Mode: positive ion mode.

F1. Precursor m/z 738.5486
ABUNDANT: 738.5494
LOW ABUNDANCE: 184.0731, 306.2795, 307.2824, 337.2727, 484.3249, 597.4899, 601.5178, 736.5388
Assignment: [M+Na]+ of HexCer 34:1;O3, C40H77NO9. Another ion of the same compound would help confirm this. Confidence 0.91. Retention time: 10.1 min.
Annotated peaks: 306.2795 C20H36NO+; 337.2727 C19H38NaO3+; 484.3249 C24H47NNaO7+; 597.4899 C39H65O4+; 738.5494 precursor

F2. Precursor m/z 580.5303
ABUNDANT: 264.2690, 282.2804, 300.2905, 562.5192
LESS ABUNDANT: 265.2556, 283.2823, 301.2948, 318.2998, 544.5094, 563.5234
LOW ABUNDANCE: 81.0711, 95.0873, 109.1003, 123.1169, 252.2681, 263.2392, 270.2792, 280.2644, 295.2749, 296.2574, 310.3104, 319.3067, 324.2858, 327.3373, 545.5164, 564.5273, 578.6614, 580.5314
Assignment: Ion C36H70NO4+, likely [M+H]+ of C36H69NO4; structure open. Confidence 0.99. Retention time: 10.7 min.
Annotated peaks: 123.1169 C9H15+; 252.2681 C17H34N+; 264.2690 C18H34N+; 270.2792 C17H36NO+; 280.2644 C18H34NO+; 282.2804 C18H36NO+; 300.2905 C18H38NO2+; 310.3104 C20H40NO+; 318.2998 C18H40NO3+; 544.5094 C36H66NO2+; 545.5164 C36H67NO2+•; 562.5192 C36H68NO3+; 580.5314 precursor

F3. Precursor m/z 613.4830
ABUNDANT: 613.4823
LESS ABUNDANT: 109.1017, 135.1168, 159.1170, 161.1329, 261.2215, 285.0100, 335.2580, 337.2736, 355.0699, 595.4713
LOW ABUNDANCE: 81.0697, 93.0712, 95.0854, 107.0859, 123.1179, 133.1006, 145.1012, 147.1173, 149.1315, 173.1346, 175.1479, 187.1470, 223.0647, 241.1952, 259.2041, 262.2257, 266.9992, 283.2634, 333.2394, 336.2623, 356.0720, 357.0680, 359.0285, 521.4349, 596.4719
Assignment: Ion C39H65O5+, likely [M+H]+ of C39H64O5; structure open. Class: Glycerolipids. Confidence 0.96. Retention time: 9.6 min.
Annotated peaks: 81.0697 C6H9+; 95.0854 C7H11+; 107.0859 C8H11+; 109.1017 C8H13+; 123.1179 C9H15+; 133.1006 C10H13+; 135.1168 C10H15+; 145.1012 C11H13+; 147.1173 C11H15+; 159.1170 C12H15+; 161.1329 C12H17+; 175.1479 C13H19+; 241.1952 C18H25+; 261.2215 C18H29O+; 283.2634 C18H35O2+; 335.2580 C21H35O3+; 337.2736 C21H37O3+; 521.4349 C36H57O2+; 595.4713 C39H63O4+; 613.4823 precursor

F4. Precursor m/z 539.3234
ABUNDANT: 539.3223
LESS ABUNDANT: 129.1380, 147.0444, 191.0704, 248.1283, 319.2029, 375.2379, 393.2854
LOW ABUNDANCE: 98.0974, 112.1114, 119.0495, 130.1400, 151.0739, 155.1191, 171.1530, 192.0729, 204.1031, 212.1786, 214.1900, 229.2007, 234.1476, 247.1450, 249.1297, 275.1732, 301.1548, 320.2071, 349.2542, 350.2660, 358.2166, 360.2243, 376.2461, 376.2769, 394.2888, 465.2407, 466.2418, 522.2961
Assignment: Ion C30H43N4O5+, likely [M+H]+ of C30H42N4O5; structure open. Confidence 0.99. Retention time: 3.7 min.
Ranked candidates for C30H42N4O5 [M+H]+: COc1ccc(C=CC(=O)N2CCCCNCCCNC(c3ccc(O)cc3)CC(=O)NCCC2)cc1OC (in silico), p=0.13; something else, p=0.87
Annotated peaks: 98.0974 C6H12N+; 112.1114 C7H14N+; 119.0495 C8H7O+; 129.1380 C7H17N2+; 147.0444 C9H7O2+; 151.0739 C7H9N3O+•; 155.1191 C8H15N2O+; 191.0704 C11H11O3+; 204.1031 C12H14NO2+; 247.1450 C14H19N2O2+; 248.1283 C14H18NO3+; 301.1548 C17H21N2O3+; 319.2029 C18H27N2O3+; 349.2542 C25H33O+; 350.2660 C16H36N3O5+; 358.2166 C25H28NO+; 376.2461 C20H32N4O3+•; 393.2854 C21H37N4O3+; 465.2407 C27H33N2O5+; 522.2961 C30H40N3O5+; 539.3223 precursor

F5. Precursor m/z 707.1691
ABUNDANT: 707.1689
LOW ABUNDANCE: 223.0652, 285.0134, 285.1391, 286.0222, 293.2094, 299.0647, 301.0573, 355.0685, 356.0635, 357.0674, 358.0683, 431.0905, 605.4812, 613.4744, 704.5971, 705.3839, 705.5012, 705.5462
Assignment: No annotation. Retention time: 10.1 min.

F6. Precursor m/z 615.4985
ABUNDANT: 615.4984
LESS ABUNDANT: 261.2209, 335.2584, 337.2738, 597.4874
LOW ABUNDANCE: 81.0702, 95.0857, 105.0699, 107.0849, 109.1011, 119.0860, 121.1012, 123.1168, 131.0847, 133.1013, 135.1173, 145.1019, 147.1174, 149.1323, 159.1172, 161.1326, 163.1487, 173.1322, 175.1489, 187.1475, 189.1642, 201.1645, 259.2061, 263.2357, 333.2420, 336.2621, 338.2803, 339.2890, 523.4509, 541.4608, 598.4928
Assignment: Composition C39H67O5+; not identified further. Class: Glycerolipids. Confidence 1.00. Retention time: 10.5 min.
Annotated peaks: 81.0702 C6H9+; 95.0857 C7H11+; 105.0699 C8H9+; 107.0849 C8H11+; 109.1011 C8H13+; 119.0860 C9H11+; 121.1012 C9H13+; 123.1168 C9H15+; 133.1013 C10H13+; 135.1173 C10H15+; 145.1019 C11H13+; 147.1174 C11H15+; 149.1323 C11H17+; 159.1172 C12H15+; 161.1326 C12H17+; 163.1487 C12H19+; 173.1322 C13H17+; 175.1489 C13H19+; 189.1642 C14H21+; 201.1645 C15H21+; 259.2061 C18H27O+; 261.2209 C18H29O+; 333.2420 C21H33O3+; 335.2584 C21H35O3+; 337.2738 C21H37O3+; 339.2890 C21H39O3+; 523.4509 C36H59O2+; 541.4608 C36H61O3+; 597.4874 C39H65O4+; 615.4984 precursor

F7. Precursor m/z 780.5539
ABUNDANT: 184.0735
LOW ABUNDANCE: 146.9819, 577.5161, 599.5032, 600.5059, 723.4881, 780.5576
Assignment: [M+H]+ of PC 36:5, C44H78NO8P. Confidence 0.98. Retention time: 8.7 min.
Annotated peaks: 184.0735 C5H15NO4P+; 599.5032 C39H67O4+; 780.5576 precursor

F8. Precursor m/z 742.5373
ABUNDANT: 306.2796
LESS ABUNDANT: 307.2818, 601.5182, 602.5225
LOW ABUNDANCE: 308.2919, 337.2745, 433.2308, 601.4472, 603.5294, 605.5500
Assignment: Ion C41H77NO8P+, likely [M+H]+ of C41H76NO8P; structure open. Class: Glycerophospholipids. Confidence 0.97. Retention time: 9.9 min.
Annotated peaks: 306.2796 C20H36NO+; 337.2745 C21H37O3+; 601.5182 C39H69O4+; 605.5500 C39H73O4+

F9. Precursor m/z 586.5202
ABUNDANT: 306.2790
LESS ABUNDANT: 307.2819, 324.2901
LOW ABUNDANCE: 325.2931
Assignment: Ion C38H68NO3+, likely [M+H]+ of C38H67NO3; structure open. Class: Fatty Acyls. Confidence 0.94. Retention time: 11.5 min.
Ranked candidates for C38H67NO3 [M+H]+: CCCCCC=CCC=CCCCCCCCC(=O)NCCOC(=O)CCCCCCCC=CCC=CCCCCC (in silico), p=0.18; CCCCCC=CCC=CCCCCCCCC(=O)N(CCO)C(=O)CCCCCCCC=CCC=CCCCCC, p=0.04; something else, p=0.78
Annotated peaks: 306.2790 C20H36NO+; 324.2901 C20H38NO2+

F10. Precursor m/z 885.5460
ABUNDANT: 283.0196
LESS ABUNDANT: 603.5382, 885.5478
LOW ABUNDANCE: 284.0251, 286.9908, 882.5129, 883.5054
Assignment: Ion C45H83NaO13P+, likely [M+Na]+ of C45H83O13P; structure open. Class: Glycerophospholipids. Confidence 0.95. Retention time: 7.9 min.
Annotated peaks: 283.0196 C6H13NaO9P+; 603.5382 C39H71O4+; 885.5478 precursor

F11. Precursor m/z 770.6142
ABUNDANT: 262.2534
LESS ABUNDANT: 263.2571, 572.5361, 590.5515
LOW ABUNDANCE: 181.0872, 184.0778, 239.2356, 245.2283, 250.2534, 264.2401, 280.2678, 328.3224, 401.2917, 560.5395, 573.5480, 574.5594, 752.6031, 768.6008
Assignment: [M+H]+ of HexCer 38:2;O3, C44H83NO9. Confidence 0.96. Retention time: 11.1 min.
Annotated peaks: 181.0872 C10H13O3+; 250.2534 C17H32N+; 262.2534 C18H32N+; 328.3224 C20H42NO2+; 401.2917 C22H41O6+; 560.5395 C37H70NO2+; 573.5480 C35H73O5+; 590.5515 C38H72NO3+; 752.6031 C44H82NO8+

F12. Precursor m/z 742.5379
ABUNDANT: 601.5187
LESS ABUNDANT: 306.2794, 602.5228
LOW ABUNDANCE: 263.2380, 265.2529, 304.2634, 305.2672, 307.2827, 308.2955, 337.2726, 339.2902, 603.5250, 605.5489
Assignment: [M+H]+ of PE 36:3, C41H76NO8P (rule-based lipid annotation). Retention time: 9.5 min.
Annotated peaks: 263.2380 C18H31O+; 265.2529 C18H33O+; 304.2634 C20H34NO+; 306.2794 C20H36NO+; 308.2955 C20H38NO+; 339.2902 C21H39O3+; 601.5187 C39H69O4+

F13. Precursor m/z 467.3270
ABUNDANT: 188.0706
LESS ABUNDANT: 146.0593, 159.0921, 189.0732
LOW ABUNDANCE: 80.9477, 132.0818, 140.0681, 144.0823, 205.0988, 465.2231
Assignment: Lipid FA 18:2 amide of tryptophan (C29H42N2O3, [M+H]+), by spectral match. Belongs to N-acyl amide. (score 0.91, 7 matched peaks). Retention time: 8.4 min.
Annotated peaks: 132.0818 C9H10N+; 146.0593 C9H8NO+; 159.0921 C10H11N2+; 188.0706 C11H10NO2+

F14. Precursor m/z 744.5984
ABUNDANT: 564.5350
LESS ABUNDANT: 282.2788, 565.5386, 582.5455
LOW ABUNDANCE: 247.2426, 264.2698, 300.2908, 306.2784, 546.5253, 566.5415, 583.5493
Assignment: [M+H]+ of HexCer 36:1;O3, C42H81NO9. Confidence 0.98. Retention time: 10.7 min.
Annotated peaks: 247.2426 C18H31+; 264.2698 C18H34N+; 282.2788 C18H36NO+; 300.2908 C18H38NO2+; 546.5253 C36H68NO2+; 564.5350 C36H70NO3+; 582.5455 C36H72NO4+

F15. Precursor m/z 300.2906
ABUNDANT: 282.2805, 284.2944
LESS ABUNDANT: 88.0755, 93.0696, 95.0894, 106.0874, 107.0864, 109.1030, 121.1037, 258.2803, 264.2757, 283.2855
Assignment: Composition C18H38NO2+; not identified further. Confidence 1.00. Retention time: 6.5 min.
Annotated peaks: 88.0755 C4H10NO+; 93.0696 C7H9+; 106.0874 C4H12NO2+; 107.0864 C8H11+; 258.2803 C16H36NO+; 282.2805 C18H36NO+

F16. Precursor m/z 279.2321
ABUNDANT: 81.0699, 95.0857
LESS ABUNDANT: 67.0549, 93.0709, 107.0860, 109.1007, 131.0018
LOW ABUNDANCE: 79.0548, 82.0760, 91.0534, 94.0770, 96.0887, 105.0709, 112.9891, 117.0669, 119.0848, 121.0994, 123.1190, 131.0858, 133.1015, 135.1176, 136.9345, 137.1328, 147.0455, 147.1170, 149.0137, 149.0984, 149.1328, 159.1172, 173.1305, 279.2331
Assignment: Composition C18H31O2+; not identified further. Class: Fatty Acyls. Confidence 1.00. Retention time: 7.2 min.
Annotated peaks: 67.0549 C5H7+; 79.0548 C6H7+; 81.0699 C6H9+; 91.0534 C7H7+; 93.0709 C7H9+; 95.0857 C7H11+; 105.0709 C8H9+; 107.0860 C8H11+; 109.1007 C8H13+; 119.0848 C9H11+; 131.0858 C10H11+; 133.1015 C10H13+; 135.1176 C10H15+; 137.1328 C10H17+; 147.1170 C11H15+; 149.1328 C11H17+; 279.2331 precursor

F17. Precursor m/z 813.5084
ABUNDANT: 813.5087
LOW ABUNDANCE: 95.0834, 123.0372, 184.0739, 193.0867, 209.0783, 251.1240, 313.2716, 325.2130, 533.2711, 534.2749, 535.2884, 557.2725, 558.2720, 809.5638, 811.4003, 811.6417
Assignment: Not annotated. Retention time: 11.0 min.

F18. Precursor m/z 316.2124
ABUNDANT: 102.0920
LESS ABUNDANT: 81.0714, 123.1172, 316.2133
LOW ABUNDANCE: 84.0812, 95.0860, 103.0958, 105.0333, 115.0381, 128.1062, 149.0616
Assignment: Ion C16H30NO5+, likely [M+H]+ of C16H29NO5; structure open. Class: Fatty Acyls. Confidence 0.90. Retention time: 3.1 min.
Ranked candidates for C16H29NO5 [M+H]+: COC(=O)CCC(=O)OCCN1C(C)(C)CC(O)CC1(C)C, p=0.11; CC1(C)CC(OC(=O)CCCC(=O)O)CC(C)(C)N1CCO (in silico), p=0.03; COC(=O)CCC(=O)OC1CC(C)(C)N(CCO)C(C)(C)C1 (in silico), p=0.03; something else, p=0.83
Annotated peaks: 84.0812 C5H10N+; 95.0860 C7H11+; 102.0920 C5H12NO+; 105.0333 C7H5O+; 123.1172 C9H15+; 316.2133 precursor

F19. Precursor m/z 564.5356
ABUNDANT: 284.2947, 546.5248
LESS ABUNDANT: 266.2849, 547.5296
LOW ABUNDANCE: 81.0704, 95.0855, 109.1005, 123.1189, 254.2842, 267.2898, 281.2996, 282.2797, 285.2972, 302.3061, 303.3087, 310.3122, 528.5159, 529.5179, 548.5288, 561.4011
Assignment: Ion C36H70NO3+, likely [M+H]+ of C36H69NO3; structure open. Class: Sphingolipids. Confidence 0.99. Retention time: 11.3 min.
Annotated peaks: 81.0704 C6H9+; 95.0855 C7H11+; 109.1005 C8H13+; 254.2842 C17H36N+; 266.2849 C18H36N+; 282.2797 C18H36NO+; 284.2947 C18H38NO+; 302.3061 C18H40NO2+; 310.3122 C20H40NO+; 528.5159 C36H66NO+; 546.5248 C36H68NO2+

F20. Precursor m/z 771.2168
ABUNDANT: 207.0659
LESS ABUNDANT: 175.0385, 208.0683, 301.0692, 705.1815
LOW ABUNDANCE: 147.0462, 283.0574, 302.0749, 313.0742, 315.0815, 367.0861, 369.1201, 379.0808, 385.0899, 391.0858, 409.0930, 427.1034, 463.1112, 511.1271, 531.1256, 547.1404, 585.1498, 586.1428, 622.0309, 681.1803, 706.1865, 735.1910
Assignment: Composition C37H39O18+; not identified further. Confidence 1.00. Retention time: 4.0 min.
Annotated peaks: 175.0385 C10H7O3+; 207.0659 C11H11O4+; 369.1201 C17H21O9+; 379.0808 C21H15O7+; 409.0930 C22H17O8+; 427.1034 C22H19O9+; 681.1803 C34H33O15+; 705.1815 C36H33O15+; 735.1910 C37H35O16+

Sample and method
Source given for the study: food metagenome
MS platform: maXis
Preparation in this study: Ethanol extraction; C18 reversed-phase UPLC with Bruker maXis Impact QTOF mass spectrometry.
Sample: method: C18 RP-UPLC, Bruker maXis Impact QTOF; material: food; extract: ethanol
Dataset: ONR - Human Diet - QTOF
